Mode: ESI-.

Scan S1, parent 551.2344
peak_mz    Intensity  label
59.014     100.0      C2H3O2-
71.014     42.7       C3H3O2-
73.030     5.3        C3H5O2-
85.029     10.9       C4H5O2-
89.024     63.8       C3H5O3-
101.025    41.4       C4H5O3-
113.024    27.4       C5H5O3-
119.035    24.5       C4H7O4-
125.024    18.7       C6H5O3-
150.032    17.7       C8H6O3-•
151.041    5.1        C8H7O3-
161.045    6.1        C6H9O5-
165.055    6.3        C9H9O3-
167.108    39.7       C10H15O2-
179.056    25.1       C6H11O6-
221.067    13.0       C8H13O7-
323.099    79.3       C12H19O10-
340.095    12.4
355.118    14.7
491.222    3.5
491.303    12.1
503.171    14.3
Annotation: Composition C24H39O14-; not identified further. CE 27.5.

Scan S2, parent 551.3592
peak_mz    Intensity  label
59.014     100.0      C2H3O2-
85.029     1.6
171.139    2.6
301.180    1.2
319.191    2.9
491.345    16.0
551.360    21.5       C31H51O8- (precursor)
Annotation: Composition C31H51O8-; not identified further. CE 27.5.

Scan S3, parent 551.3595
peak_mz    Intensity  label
51.077     1.0
59.014     100.0      C2H3O2-
71.058     1.1
92.036     1.5
187.133    11.4       C10H19O3-
254.825    1.5
285.186    2.4
329.175    1.6
488.197    1.9
491.339    33.7       C29H47O6- (C2H4O2 lost)
520.213    1.6
521.183    2.3
551.358    12.7       C31H51O8- (precursor)
Annotation: Composition C31H51O8-; not identified further. CE 27.5.

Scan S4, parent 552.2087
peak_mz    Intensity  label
59.014     46.1       C2H3O2-
72.993     14.9       C2HO3-
88.997     1.0
119.050    1.3
119.137    1.1
139.040    1.3
168.039    1.0
190.087    34.2       C11H12NO2-
208.098    100.0      C11H14NO3-
250.109    67.0       C13H16NO4-
274.760    1.0
Annotation: Ion C26H34NO12-; neutral C26H35NO12, RDBE 10; structure open. CE 27.5.

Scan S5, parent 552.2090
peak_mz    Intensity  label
58.030     8.7        C2H4NO-
59.014     1.3
72.993     27.9       C2HO3-
134.061    1.1
144.045    1.3
148.077    4.5        C9H10NO-
162.056    1.7
176.072    21.8       C10H10NO2-
180.067    9.7        C9H10NO3-
204.067    8.4        C11H10NO3-
222.077    100.0      C11H12NO4-
456.934    1.1
Annotation: Best ion formula, uncertain: C26H34NO12-. CE 27.5.

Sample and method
Study organism: Taxus wallichiana var. chinensis
MS platform: Q Exactive
Data set: Reference metabolome of Taxus wallichiana var. chinensis, several tissues, redundant spectra removed
